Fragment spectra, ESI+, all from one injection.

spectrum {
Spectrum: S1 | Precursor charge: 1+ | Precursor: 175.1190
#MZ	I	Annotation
60.0561	68
70.0654	100	C4H8N+
72.0809	6	C4H10N+
84.0809	3
112.0867	10	C5H10N3+ (CH5NO2 lost)
116.0705	73	C5H10NO2+ from *CCCC(N)C(=O)O
130.0975	29	C5H12N3O+ (CH3NO lost)
157.1085	4	C6H13N4O+ (H2O lost)
158.0923	23	C6H12N3O2+ (NH3 lost)
175.1189	100	C6H15N4O2+ (precursor)
}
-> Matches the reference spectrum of Arginine. Formula C6H14N4O2, ion [M+H]+, structure NC(CCCN=C(N)N)C(=O)O. (Organic acids and derivatives / Carboxylic acids and derivatives). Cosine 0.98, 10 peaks. Retention time: 43 s.

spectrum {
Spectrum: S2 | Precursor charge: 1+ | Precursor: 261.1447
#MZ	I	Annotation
69.0702	4	C5H9+
72.0810	14	C4H10N+
86.0965	100	C5H12N+
102.0548	8	C4H8NO2+
132.1018	3
148.0600	8	C5H10NO4+
162.0755	15	C6H12NO4+ (C5H9NO lost)
}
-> Tentative: Leu-Glu (C11H20N2O5, [M+H]+), C(CC(NC(=O)C(N)CC(C)C)C(=O)O)C(=O)O, or a close isomer. (Organic acids and derivatives > Carboxylic acids and derivatives). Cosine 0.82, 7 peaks. Retention time: 48 s.

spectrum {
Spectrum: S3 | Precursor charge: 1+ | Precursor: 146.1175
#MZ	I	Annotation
55.0547	6	C4H7+ (C3H9NO2 lost)
69.0702	4
72.0810	100	C4H10N+ (C3H6O2 lost)
86.0965	38	C5H12N+ (C2H4O2 lost)
128.0496	6
146.1178	4	C7H16NO2+ (precursor)
}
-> Ion formula C7H16NO2+; adduct and structure open. Retention time: 44 s.

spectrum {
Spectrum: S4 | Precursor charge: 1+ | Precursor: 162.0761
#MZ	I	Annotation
56.0500	5	C3H6N+
84.0445	100	C4H6NO+ (C2H6O3 lost)
84.9598	8
88.0393	7	C3H6NO2+ (C3H6O2 lost)
102.0550	51	C4H8NO2+ (C2H4O2 lost)
116.0706	13	C5H10NO2+ (CH2O2 lost)
144.0655	44	C6H10NO3+ (H2O lost)
162.0762	6	C6H12NO4+ (precursor)
}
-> Ion formula C6H12NO4+; adduct and structure open. Likely class: Carboxylic acids and derivatives. Retention time: 46 s.

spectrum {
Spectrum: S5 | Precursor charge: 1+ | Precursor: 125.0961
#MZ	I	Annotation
55.0547	16	C4H7+ (C4H6O lost)
55.9349	29
69.0338	40	C4H5O+ (C4H8 lost)
79.0544	40	C6H7+ (C2H6O lost)
81.0699	21	C6H9+ (C2H4O lost)
83.0493	31	C5H7O+ (C3H6 lost)
97.0076	33
97.0648	34	C6H9O+ (C2H4 lost)
107.0855	55	C8H11+ (H2O lost)
125.0961	100	C8H13O+ (precursor)
}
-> Ion formula C8H13O+; adduct and structure open. Retention time: 51 s.

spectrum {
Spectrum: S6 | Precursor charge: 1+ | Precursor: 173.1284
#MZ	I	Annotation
56.0499	40	C3H6N+
58.0656	27	C3H8N+
70.0655	29	C4H8N+
72.0811	69	C4H10N+
74.0602	33	C3H8NO+ (C5H9NO lost)
84.0444	37	C4H6NO+ (C4H11NO lost)
101.0709	99	C4H9N2O+ (C4H8O lost)
110.0963	36	C7H12N+ (CH5NO2 lost)
128.1069	100	C7H14NO+ (CH3NO lost)
173.1284	53	C8H17N2O2+ (precursor)
}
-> Ion formula C8H17N2O2+; adduct and structure open. Retention time: 44 s.

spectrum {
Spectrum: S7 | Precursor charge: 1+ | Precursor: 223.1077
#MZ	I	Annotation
120.0808	100	C8H10N+
166.0863	55	C9H12NO2+ (C2H3NO lost)
177.1020	18	C10H13N2O+ (CH2O2 lost)
}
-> [M+H]+ of C11H14N2O3: Glycyl-phenylalanine, NCC(=O)NC(Cc1ccccc1)C(=O)O, or an isomer much like it. Likely class: Carboxylic acids and derivatives. Retention time: 51 s.
Candidates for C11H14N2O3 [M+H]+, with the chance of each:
  Glycyl-phenylalanine, NCC(=O)NC(Cc1ccccc1)C(=O)O, p=93%
  something else, p=7%

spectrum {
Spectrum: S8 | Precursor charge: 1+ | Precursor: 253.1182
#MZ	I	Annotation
60.0448	60	C2H6NO+
120.0807	71	C8H10N+
144.0812	3	C10H10N+
149.0598	3	C9H9O2+
162.0908	3	C10H12NO+ (C2H5NO3 lost)
166.0863	100	C9H12NO2+ (C3H5NO2 lost)
207.1124	19	C11H15N2O2+ (CH2O2 lost)
235.1080	4	C12H15N2O3+ (H2O lost)
253.1186	14	C12H17N2O4+ (precursor)
}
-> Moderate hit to Ser-phe, C(=O)(NC(Cc1ccccc1)C(=O)O)C(N)CO; C12H16N2O4 as [M+H]+. The formula is firmer than the structure. Belongs to Organic acids and derivatives > Carboxylic acids and derivatives. Retention time: 45 s.

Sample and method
Source given for the study: environmental samples
Acquired on: Q Exactive
This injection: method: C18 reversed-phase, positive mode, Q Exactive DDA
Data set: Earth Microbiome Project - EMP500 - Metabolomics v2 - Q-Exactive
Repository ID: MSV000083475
